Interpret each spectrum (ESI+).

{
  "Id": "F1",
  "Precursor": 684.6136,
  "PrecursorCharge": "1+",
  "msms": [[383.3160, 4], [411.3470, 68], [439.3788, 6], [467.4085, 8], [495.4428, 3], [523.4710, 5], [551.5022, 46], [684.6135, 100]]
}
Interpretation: [M+NH4]+ of TG 38:0, C41H78O6 (rule-based lipid annotation). RT = 9.1 min

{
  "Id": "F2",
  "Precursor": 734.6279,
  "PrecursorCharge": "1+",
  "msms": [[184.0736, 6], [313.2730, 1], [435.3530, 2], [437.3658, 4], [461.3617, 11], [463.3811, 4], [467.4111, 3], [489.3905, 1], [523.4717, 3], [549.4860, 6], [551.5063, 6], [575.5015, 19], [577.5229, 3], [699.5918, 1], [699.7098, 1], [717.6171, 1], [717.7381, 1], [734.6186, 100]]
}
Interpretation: Lipid: TG 42:3 (C45H80O6, [M+NH4]+). RT = 9.1 min

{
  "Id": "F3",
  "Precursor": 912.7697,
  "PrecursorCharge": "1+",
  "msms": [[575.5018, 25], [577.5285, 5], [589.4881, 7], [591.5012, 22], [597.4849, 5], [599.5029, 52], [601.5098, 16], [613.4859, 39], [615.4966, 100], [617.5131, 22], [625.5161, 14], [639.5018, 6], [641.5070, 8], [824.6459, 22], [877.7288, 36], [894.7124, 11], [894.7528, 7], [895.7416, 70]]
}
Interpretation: Ion formula C57H102NO7+; adduct and structure open. Class: Glycerolipids. RT = 9.1 min

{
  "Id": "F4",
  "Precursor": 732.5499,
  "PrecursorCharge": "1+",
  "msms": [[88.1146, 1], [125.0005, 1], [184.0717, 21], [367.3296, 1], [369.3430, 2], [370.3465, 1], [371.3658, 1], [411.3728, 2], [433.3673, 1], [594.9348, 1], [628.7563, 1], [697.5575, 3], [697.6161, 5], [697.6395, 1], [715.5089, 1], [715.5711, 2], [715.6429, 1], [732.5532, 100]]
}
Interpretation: PC 32:1, C40H78NO8P, [M+H]+; phosphatidylcholine by its class-specific fragments. RT = 9.4 min

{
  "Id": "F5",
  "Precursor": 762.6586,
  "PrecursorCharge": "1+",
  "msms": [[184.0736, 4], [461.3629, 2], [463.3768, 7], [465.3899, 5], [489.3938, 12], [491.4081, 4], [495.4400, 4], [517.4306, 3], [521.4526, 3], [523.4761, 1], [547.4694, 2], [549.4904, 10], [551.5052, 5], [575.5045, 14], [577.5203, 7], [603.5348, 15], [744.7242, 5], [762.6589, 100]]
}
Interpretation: triacylglycerol; TG 44:3; C47H84O6; [M+NH4]+. RT = 9.4 min

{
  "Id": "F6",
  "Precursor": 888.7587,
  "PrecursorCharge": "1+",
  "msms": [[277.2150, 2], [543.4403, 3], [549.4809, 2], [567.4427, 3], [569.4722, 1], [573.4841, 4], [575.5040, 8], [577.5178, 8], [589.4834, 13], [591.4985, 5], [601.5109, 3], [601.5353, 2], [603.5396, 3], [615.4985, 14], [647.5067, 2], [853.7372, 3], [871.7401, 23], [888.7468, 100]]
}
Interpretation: Likely formula C55H98O7 ([M+NH4]+, ion C55H102NO7+). Class: Glycerolipids. RT = 9.4 min

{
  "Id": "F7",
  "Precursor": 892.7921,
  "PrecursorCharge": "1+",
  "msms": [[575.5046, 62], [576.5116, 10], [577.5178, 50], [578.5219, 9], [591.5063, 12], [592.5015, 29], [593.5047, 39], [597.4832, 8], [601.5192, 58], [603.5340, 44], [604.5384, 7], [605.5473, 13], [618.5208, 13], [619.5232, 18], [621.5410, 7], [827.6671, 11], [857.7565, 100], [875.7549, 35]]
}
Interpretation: Likely formula C55H102O7 ([M+NH4]+, ion C55H106NO7+). Class: Glycerolipids. RT = 9.4 min

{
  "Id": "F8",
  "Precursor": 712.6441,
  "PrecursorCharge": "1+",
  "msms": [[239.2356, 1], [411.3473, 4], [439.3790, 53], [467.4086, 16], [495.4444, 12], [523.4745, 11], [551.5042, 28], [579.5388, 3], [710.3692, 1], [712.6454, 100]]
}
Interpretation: triacylglycerol; TG 40:0; C43H82O6; [M+NH4]+. Sum composition; the individual chains are not resolved. RT = 9.5 min

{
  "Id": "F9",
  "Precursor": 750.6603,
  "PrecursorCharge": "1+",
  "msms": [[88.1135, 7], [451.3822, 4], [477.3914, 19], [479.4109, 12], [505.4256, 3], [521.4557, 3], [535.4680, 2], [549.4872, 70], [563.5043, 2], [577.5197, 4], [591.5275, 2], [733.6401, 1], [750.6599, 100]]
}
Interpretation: triacylglycerol; TG 43:2; C46H84O6; [M+NH4]+. RT = 9.5 min

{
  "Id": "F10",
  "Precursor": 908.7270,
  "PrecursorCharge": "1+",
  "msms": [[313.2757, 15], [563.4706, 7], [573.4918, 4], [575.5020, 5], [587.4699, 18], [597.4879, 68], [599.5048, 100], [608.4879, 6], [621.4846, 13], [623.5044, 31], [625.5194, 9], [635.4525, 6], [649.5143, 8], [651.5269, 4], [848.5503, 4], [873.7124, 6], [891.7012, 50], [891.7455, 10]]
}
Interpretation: Ion formula C57H98NO7+; adduct and structure open. RT = 9.5 min

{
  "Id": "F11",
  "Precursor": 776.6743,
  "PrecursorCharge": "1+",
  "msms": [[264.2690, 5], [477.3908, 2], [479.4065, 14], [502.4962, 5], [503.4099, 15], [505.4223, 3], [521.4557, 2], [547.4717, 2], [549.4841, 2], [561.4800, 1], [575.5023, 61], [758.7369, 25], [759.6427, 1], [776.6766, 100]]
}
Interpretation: triacylglycerol; TG 45:3; C48H86O6; [M+NH4]+. RT = 9.5 min

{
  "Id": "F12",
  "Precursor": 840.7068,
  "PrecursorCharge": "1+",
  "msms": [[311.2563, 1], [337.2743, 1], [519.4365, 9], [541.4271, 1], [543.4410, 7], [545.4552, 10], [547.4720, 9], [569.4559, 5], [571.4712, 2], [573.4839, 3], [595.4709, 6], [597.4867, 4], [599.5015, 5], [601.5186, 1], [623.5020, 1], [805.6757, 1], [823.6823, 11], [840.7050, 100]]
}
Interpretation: Level 3: TG 50:6 | C53H90O6 | [M+NH4]+. RT = 9.5 min

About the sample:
Organism listed for the study: Homo sapiens
Clinical group: Pre-diabetic
Method: reversed-phase LC-MS QTOF positive mode
Neuropathy: Neuropathy
Title: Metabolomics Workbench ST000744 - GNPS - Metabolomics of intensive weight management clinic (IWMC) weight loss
